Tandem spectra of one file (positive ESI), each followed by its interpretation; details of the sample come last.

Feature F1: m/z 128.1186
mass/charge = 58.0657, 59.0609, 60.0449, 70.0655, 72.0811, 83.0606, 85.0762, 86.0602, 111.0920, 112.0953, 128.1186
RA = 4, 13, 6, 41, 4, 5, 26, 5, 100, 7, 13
annotation = C3H8N+ loss of C3H6N2, C2H7N2+ loss of C4H7N, -, C4H8N+ loss of C2H6N2, C4H10N+ loss of C2H4N2, C4H7N2+ loss of C2H7N, C4H9N2+ loss of C2H5N, -, C6H11N2+ loss of NH3, -, precursor
Which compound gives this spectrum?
Composition C6H14N3+; not identified further. Estimated probability 1.00. Elutes at 6.7 min.
Structure candidates for C6H13N3 [M+H]+, most likely first: 2-(2-methyl-4,5-dihydroimidazol-1-yl)ethanamine, CC1=NCCN1CCN 10% | not listed 90%

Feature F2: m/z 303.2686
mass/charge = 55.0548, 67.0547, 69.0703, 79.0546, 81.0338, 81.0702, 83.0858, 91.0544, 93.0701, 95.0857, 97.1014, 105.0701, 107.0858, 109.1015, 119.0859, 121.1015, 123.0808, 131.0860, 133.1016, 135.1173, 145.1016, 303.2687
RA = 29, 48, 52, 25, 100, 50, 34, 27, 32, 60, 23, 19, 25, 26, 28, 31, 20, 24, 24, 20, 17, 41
annotation = C4H7+, C5H7+, C5H9+, C6H7+, C5H5O+, C6H9+, C6H11+, C7H7+, C7H9+, C7H11+, C7H13+, C8H9+, C8H11+, C8H13+, C9H11+, C9H13+, C8H11O+, C10H11+, C10H13+, C10H15+, C11H13+, precursor
What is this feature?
Composition C21H35O+; not identified further. Estimated probability 1.00. Elutes at 6.7 min.

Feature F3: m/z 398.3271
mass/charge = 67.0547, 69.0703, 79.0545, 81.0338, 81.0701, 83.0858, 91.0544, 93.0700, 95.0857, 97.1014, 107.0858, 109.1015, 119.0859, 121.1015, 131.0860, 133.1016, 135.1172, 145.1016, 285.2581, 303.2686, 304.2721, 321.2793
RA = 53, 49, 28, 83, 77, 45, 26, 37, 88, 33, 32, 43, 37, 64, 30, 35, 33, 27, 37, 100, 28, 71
annotation = C5H7+, C5H9+, C6H7+, C5H5O+, C6H9+, C6H11+, C7H7+, C7H9+, C7H11+, C7H13+, C8H11+, C8H13+, C9H11+, C9H13+, C10H11+, C10H13+, C10H15+, C11H13+, C21H33+, C21H35O+ loss of C2H9NO3, -, C21H37O2+ loss of C2H7NO2
Best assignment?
Composition C23H44NO4+; not identified further. Estimated probability 1.00. Elutes at 6.7 min.

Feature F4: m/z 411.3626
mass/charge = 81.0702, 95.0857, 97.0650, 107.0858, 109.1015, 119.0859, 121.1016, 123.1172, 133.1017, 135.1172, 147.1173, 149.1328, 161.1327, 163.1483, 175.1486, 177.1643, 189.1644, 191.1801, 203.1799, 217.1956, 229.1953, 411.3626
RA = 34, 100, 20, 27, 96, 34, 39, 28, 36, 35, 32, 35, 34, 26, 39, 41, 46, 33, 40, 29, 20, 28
annotation = C6H9+, C7H11+, C6H9O+, C8H11+, C8H13+, C9H11+, C9H13+, C9H15+, C10H13+, C10H15+, C11H15+, C11H17+, C12H17+, C12H19+, C13H19+, C13H21+, C14H21+, C14H23+, C15H23+, C16H25+, C17H25+, precursor
What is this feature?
Composition C29H47O+; not identified further. Estimated probability 1.00. Elutes at 6.7 min.

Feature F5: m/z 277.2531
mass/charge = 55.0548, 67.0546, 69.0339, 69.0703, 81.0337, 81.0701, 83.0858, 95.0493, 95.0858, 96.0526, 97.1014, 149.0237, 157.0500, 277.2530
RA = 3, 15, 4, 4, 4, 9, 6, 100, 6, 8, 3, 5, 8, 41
annotation = -, C5H7+, -, C5H9+, C5H5O+, C6H9+, C6H11+, C6H7O+, C7H11+, -, -, -, -, precursor
Which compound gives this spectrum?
Composition C19H33O+; not identified further. Estimated probability 1.00. Elutes at 6.7 min.
Structure candidates, most likely first: 1-(furan-2-yl)pentadecan-1-ol, CCCCCCCCCCCCCCC(O)c1ccco1 as [M+H-H2O]+ 8% | 2-[(E)-pentadec-1-enyl]furan, CCCCCCCCCCCCCC=Cc1ccco1 as [M+H]+ 6% | not listed 86%

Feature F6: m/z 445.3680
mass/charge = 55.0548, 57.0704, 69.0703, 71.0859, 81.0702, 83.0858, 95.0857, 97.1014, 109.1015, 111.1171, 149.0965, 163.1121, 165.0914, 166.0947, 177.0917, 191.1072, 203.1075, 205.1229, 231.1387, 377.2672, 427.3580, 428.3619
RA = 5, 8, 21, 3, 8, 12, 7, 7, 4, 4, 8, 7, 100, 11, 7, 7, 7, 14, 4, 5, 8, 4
annotation = C4H7+, C4H9+, C5H9+, -, C6H9+, C6H11+, C7H11+, C7H13+, -, -, C10H13O+, C11H15O+, C10H13O2+, -, C11H13O2+, C12H15O2+, C13H15O2+, C13H17O2+, -, -, C29H47O2+ loss of H2O, -
Which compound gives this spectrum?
Ion C29H49O3+, likely [M+H]+ of C29H48O3; structure open. Class: Prenol lipids. Estimated probability 0.85. Elutes at 6.8 min.
Structure candidates for C29H48O3 [M+H]+, most likely first: Cc1c(C)c2c(c(C)c1O)CC(=O)C(C)(CCCC(C)CCCC(C)CCCC(C)C)O2 17% | Cc1c(C)c2c(c(C)c1O)CCC(C)(CCCC(C)CCCC(C)CCCC1(C)CO1)O2 (in silico) 6% | not listed 77%

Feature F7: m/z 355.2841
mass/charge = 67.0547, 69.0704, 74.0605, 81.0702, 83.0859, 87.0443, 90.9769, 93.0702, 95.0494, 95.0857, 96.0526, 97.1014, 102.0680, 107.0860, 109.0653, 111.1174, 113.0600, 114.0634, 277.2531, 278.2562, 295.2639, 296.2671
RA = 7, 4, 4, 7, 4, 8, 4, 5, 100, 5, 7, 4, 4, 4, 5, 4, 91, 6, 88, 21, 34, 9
annotation = C5H7+, -, -, C6H9+, C6H11+, C4H7O2+, -, C7H9+, C6H7O+, C7H11+, -, C7H13+, -, -, C7H9O+, -, C6H9O2+, -, C19H33O+ loss of C2H6O3, -, C19H35O2+ loss of C2H4O2, -
Annotation?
Ion C21H39O4+, likely [M+H]+ of C21H38O4; structure open. Estimated probability 0.94. Elutes at 6.8 min.
Structure candidates for C21H38O4 [M+H]+, most likely first: Persenone B, CCCCCCCCCCCCCC=CC(=O)CC(O)COC(C)=O 38% | [(2R,3R,4R)-2-methyl-5-oxo-4-tetradecyloxolan-3-yl] acetate, CCCCCCCCCCCCCCC1C(=O)OC(C)C1OC(C)=O 4% | 7-(2-hydroxytetradecyl)-2,6-dioxabicyclo[3.3.1]nonan-3-one, CCCCCCCCCCCCC(O)CC1CC2CC(CC(=O)O2)O1 3% | not listed 55%

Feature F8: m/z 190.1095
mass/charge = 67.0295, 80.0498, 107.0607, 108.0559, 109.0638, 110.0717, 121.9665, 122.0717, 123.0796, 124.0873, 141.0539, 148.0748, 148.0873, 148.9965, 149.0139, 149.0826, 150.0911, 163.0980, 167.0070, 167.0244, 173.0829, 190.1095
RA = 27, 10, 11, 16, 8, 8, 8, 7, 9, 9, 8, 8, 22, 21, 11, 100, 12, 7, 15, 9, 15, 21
annotation = C3H3N2+, C5H6N+, C6H7N2+ loss of C3H5N3, C5H6N3+ loss of C4H6N2, -, C5H8N3+ loss of C4H4N2, -, C6H8N3+ loss of C3H4N2, -, C6H10N3+ loss of C3H2N2, -, -, C8H10N3+ loss of CH2N2, -, -, C7H9N4+ loss of C2H3N, C7H10N4+•, C8H11N4+ loss of HCN, -, -, C9H9N4+ loss of NH3, precursor
Annotation?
Composition C9H12N5+; not identified further. Estimated probability 0.99. Elutes at 6.8 min.

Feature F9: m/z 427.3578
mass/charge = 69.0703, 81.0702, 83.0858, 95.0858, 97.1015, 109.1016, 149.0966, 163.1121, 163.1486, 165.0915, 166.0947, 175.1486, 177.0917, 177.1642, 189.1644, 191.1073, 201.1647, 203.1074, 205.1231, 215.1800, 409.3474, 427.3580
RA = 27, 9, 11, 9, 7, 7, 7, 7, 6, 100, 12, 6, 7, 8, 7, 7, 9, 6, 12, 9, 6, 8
annotation = C5H9+, C6H9+, C6H11+, C7H11+, C7H13+, C8H13+, C10H13O+, C11H15O+, C12H19+, C10H13O2+, -, C13H19+, C11H13O2+, C13H21+, C14H21+, C12H15O2+, C15H21+, C13H15O2+, C13H17O2+, C16H23+, C29H45O+ loss of H2O, precursor
Which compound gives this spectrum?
Composition C29H47O2+; not identified further. Class: Prenol lipids. Estimated probability 0.99. Elutes at 6.8 min.

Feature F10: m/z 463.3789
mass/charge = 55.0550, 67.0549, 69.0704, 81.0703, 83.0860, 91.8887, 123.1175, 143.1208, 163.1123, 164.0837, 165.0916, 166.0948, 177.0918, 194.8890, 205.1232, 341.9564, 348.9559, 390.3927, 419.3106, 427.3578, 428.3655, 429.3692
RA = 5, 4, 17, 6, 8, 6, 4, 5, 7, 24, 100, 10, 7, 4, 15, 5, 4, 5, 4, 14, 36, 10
annotation = C4H7+, C5H7+, C5H9+, C6H9+, C6H11+, -, C9H15+, -, C11H15O+, C10H12O2+•, C10H13O2+, -, C11H13O2+, -, C13H17O2+, -, -, -, -, C29H47O2+ loss of 2 H2O, C29H48O2+•, -
What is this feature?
Composition C29H51O4+; not identified further. Another ion of the same compound would help confirm this. Estimated probability 0.91. Elutes at 6.8 min.

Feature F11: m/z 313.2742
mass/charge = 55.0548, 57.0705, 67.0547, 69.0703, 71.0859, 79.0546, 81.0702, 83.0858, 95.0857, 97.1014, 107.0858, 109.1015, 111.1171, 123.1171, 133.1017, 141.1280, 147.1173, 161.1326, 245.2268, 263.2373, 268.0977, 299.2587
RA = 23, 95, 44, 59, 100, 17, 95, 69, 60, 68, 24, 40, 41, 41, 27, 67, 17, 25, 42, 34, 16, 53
annotation = C4H7+, C4H9+, C5H7+, C5H9+, C5H11+, C6H7+, C6H9+, C6H11+, C7H11+, C7H13+, C8H11+, C8H13+, C8H15+, C9H15+, C10H13+, C9H17O+, C11H15+, C12H17+, C18H29+ loss of CH8O3, C18H31O+ loss of CH6O2, -, C18H35O3+ loss of CH2
What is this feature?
Composition C19H37O3+; not identified further. Class: Fatty Acyls. Estimated probability 1.00. Elutes at 6.8 min.

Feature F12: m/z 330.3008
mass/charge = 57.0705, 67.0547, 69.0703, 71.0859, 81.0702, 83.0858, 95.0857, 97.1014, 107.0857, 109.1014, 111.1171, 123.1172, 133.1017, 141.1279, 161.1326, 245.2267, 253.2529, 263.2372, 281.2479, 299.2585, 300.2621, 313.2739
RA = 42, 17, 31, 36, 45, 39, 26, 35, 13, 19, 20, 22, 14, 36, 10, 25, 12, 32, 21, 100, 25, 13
annotation = C4H9+, C5H7+, C5H9+, C5H11+, C6H9+, C6H11+, C7H11+, C7H13+, C8H11+, C8H13+, C8H15+, C9H15+, C10H13+, C9H17O+, C12H17+, C18H29+ loss of CH11NO3, C17H33O+ loss of C2H7NO2, C18H31O+ loss of CH9NO2, C18H33O2+ loss of CH7NO, C18H35O3+ loss of CH5N, -, C19H37O3+ loss of NH3
Identity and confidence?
Composition C19H40NO3+; not identified further. Estimated probability 1.00. Elutes at 6.8 min.

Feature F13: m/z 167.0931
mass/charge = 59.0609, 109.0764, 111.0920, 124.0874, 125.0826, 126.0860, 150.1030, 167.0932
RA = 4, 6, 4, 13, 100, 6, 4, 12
annotation = -, C6H9N2+ loss of CH2N2O, -, C6H10N3+ loss of HNCO, C5H9N4+ loss of C2H2O, -, -, precursor
What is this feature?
Ion C7H11N4O+, likely [M+H]+ of C7H10N4O; structure open. Class: Organonitrogen compounds. Estimated probability 0.95. Elutes at 6.9 min.
Structure candidates for C7H10N4O [M+H]+, most likely first: CC(=O)Nc1nc(C)nc(C)n1 (in silico) 6% | CC(=O)Nc1nnc(C)c(C)n1 (in silico) 5% | N-[6-(methylamino)pyrimidin-4-yl]acetamide, CNc1cc(NC(C)=O)ncn1 4% | not listed 85%

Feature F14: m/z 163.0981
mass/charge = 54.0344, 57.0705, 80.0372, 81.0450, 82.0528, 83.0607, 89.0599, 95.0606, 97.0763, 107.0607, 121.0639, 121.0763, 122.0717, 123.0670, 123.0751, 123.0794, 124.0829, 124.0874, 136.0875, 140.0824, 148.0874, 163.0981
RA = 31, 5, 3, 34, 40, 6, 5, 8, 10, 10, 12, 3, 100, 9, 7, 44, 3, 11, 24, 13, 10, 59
annotation = C3H4N+, C4H9+, -, C4H5N2+ loss of C4H6N2, -, C4H7N2+ loss of C4H4N2, -, C5H7N2+ loss of C3H4N2, C5H9N2+ loss of C3H2N2, C6H7N2+ loss of C2H4N2, C6H7N3+•, -, C6H8N3+ loss of C2H3N, C5H7N4+ loss of C3H4, -, C6H9N3+•, -, C6H10N3+ loss of C2HN, C7H10N3+ loss of HCN, -, -, precursor
Best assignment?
Composition C8H11N4+; not identified further. Estimated probability 1.00. Elutes at 6.9 min.

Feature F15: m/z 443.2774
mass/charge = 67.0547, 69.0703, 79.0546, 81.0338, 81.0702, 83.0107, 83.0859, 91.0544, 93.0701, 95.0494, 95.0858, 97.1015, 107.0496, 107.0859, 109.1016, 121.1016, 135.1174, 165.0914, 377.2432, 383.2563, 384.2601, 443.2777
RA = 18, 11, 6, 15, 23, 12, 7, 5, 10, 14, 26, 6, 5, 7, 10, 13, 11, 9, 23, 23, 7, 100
annotation = C5H7+, C5H9+, C6H7+, C5H5O+, C6H9+, C2H4NaO2+, C6H11+, C7H7+, C7H9+, C6H7O+, C7H11+, C7H13+, C7H7O+, C8H11+, C8H13+, C9H13+, C10H15+, C10H13O2+, -, C23H36NaO3+ loss of C2H4O2, -, precursor
Best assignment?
Ion C25H40NaO5+, likely [M+Na]+ of C25H40O5; structure open. Estimated probability 0.97. Elutes at 6.9 min.

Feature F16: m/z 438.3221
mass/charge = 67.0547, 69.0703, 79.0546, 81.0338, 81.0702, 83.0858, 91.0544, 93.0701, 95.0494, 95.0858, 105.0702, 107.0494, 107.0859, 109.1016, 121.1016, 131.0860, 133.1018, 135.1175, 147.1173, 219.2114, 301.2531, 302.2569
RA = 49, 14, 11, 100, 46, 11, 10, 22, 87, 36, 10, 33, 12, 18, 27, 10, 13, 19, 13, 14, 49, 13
annotation = C5H7+, C5H9+, C6H7+, C5H5O+, C6H9+, C6H11+, C7H7+, C7H9+, C6H7O+, C7H11+, C8H9+, C7H7O+, C8H11+, C8H13+, C9H13+, C10H11+, C10H13+, C10H15+, C11H15+, C16H27+, C21H33O+, -
What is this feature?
Composition C25H44NO5+; not identified further. Estimated probability 0.95. Elutes at 6.9 min.

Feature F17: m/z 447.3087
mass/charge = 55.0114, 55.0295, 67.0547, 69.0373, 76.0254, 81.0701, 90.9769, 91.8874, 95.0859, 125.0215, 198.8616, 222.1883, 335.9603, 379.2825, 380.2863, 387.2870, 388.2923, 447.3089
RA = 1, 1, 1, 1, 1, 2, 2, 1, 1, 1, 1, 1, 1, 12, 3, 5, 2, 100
annotation = -, -, C5H7+, -, -, C6H9+, -, -, C7H11+, C4H6NaO3+, -, -, -, C21H40NaO4+ loss of C4H4O, -, C23H40NaO3+ loss of C2H4O2, -, precursor
What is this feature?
Ion C25H44NaO5+, likely [M+Na]+ of C25H44O5; structure open. Another ion of the same compound would help confirm this. Estimated probability 0.91. Elutes at 7.0 min.

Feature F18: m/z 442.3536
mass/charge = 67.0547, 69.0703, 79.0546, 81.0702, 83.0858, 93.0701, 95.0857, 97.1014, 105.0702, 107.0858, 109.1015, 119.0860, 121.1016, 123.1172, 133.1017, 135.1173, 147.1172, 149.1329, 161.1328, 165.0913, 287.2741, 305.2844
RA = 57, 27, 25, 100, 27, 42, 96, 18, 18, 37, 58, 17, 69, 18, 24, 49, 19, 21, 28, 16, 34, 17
annotation = C5H7+, C5H9+, C6H7+, C6H9+, C6H11+, C7H9+, C7H11+, C7H13+, C8H9+, C8H11+, C8H13+, C9H11+, C9H13+, C9H15+, C10H13+, C10H15+, C11H15+, C11H17+, C12H17+, C10H13O2+, -, C21H37O+
Identity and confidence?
Composition C25H48NO5+; not identified further. Estimated probability 0.98. Elutes at 7.0 min.

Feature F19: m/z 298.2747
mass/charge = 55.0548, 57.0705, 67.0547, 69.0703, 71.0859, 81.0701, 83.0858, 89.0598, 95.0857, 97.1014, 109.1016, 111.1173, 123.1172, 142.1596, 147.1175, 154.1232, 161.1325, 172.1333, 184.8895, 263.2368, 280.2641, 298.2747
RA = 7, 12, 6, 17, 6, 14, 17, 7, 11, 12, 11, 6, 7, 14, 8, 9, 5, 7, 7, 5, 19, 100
annotation = C4H7+, C4H9+, C5H7+, C5H9+, C5H11+, C6H9+, C6H11+, -, C7H11+, C7H13+, C8H13+, C8H15+, C9H15+, C9H20N+, C11H15+, C9H16NO+, C12H17+, C9H18NO2+, -, C18H31O+ loss of H2O + NH3, C18H34NO+ loss of H2O, precursor
Which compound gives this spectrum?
Composition C18H36NO2+; not identified further. Estimated probability 0.99. Elutes at 7.0 min.

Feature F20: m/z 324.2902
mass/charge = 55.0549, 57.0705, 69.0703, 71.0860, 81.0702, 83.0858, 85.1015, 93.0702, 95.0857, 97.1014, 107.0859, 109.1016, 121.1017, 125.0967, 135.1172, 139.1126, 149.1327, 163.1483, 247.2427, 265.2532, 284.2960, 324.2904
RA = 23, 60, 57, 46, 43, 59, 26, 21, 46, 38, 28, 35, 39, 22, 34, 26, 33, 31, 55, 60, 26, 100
annotation = C4H7+, C4H9+, C5H9+, C5H11+, C6H9+, C6H11+, C6H13+, C7H9+, C7H11+, C7H13+, C8H11+, C8H13+, C9H13+, C8H13O+, C10H15+, C9H15O+, C11H17+, C12H19+, C18H31+ loss of C2H7NO2, C18H33O+ loss of C2H5NO, -, precursor
Annotation?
Composition C20H38NO2+; not identified further. Estimated probability 0.98. Elutes at 7.0 min.

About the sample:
Instrument: maXis II
Sample metadata: run type: standard
Dataset: Foodomics - Workshop Dataset
Keywords: Foodomics
